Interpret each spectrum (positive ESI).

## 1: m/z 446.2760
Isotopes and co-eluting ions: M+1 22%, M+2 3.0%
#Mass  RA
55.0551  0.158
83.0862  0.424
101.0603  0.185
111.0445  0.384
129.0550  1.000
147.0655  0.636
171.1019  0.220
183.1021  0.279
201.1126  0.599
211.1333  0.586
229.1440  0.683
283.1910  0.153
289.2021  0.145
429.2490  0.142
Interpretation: Ion C22H40NO8+, likely [M+NH4]+ of C22H36O8; structure open. Retention 1329 s. CE 27.5.
Possible structures for C22H36O8 [M+NH4]+ (probability): O=C1CCCCC(=O)OCCCCOC(=O)CCCCC(=O)OCCCCCCO1 (in silico) (0.09); CC1(C)COC(=O)CCCCC(=O)OCC(C)(C)COC(=O)CCCCC(=O)OC1 (0.04); O=C1CCCCCCC(=O)OCCCCOC(=O)CCCCC(=O)OCCCCO1 (in silico) (0.03); something else (0.84)
Assigned peaks: 55.0551 = C4H7+; 83.0862 = C6H11+; 101.0603 = C5H9O2+; 111.0445 = C6H7O2+; 129.0550 = C6H9O3+; 147.0655 = C6H11O4+; 171.1019 = C9H15O3+; 183.1021 = C10H15O3+; 201.1126 = C10H17O4+; 211.1333 = C12H19O3+; 229.1440 = C12H21O4+; 283.1910 = C16H27O4+; 289.2021 = C15H29O5+; 429.2490 = C22H37O8+ loss of NH3

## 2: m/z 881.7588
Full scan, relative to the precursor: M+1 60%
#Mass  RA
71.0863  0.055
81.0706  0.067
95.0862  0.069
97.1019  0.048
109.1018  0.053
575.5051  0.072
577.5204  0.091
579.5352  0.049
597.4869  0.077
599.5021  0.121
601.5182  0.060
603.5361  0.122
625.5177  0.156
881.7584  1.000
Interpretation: Best ion formula, uncertain: C55H102NaO6+. Retention 1329 s. CE 27.5.
Assigned peaks: 71.0863 = C5H11+; 81.0706 = C6H9+; 95.0862 = C7H11+; 97.1019 = C7H13+; 109.1018 = C8H13+; 575.5051 = C37H67O4+; 577.5204 = C37H69O4+; 597.4869 = C37H66NaO4+; 599.5021 = C37H68NaO4+; 601.5182 = C37H70NaO4+; 603.5361 = C39H71O4+; 625.5177 = C39H70NaO4+; 881.7584 = C55H102NaO6+ (precursor)

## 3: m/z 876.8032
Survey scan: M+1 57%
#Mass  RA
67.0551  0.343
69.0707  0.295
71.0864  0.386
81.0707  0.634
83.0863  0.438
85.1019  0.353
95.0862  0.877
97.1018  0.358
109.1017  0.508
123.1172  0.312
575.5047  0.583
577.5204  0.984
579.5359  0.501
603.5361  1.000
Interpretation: Level 3: TG 52:2 | C55H102O6 | [M+NH4]+. Retention 1329 s. CE 27.5.
Assigned peaks: 67.0551 = C5H7+; 69.0707 = C5H9+; 71.0864 = C5H11+; 81.0707 = C6H9+; 83.0863 = C6H11+; 85.1019 = C6H13+; 95.0862 = C7H11+; 97.1018 = C7H13+; 109.1017 = C8H13+; 123.1172 = C9H15+; 575.5047 = C37H67O4+; 577.5204 = C37H69O4+; 579.5359 = C37H71O4+; 603.5361 = C39H71O4+

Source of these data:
Sample origin: Homo sapiens
Acquired on: Thermo Q Exactive Orbitrap
Study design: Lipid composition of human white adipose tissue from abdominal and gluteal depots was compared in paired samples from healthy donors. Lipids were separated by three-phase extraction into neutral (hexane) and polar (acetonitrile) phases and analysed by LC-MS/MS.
Extract: acetonitrile phase (polar lipids)
Clinical group: healthy
Material: adipose tissue
This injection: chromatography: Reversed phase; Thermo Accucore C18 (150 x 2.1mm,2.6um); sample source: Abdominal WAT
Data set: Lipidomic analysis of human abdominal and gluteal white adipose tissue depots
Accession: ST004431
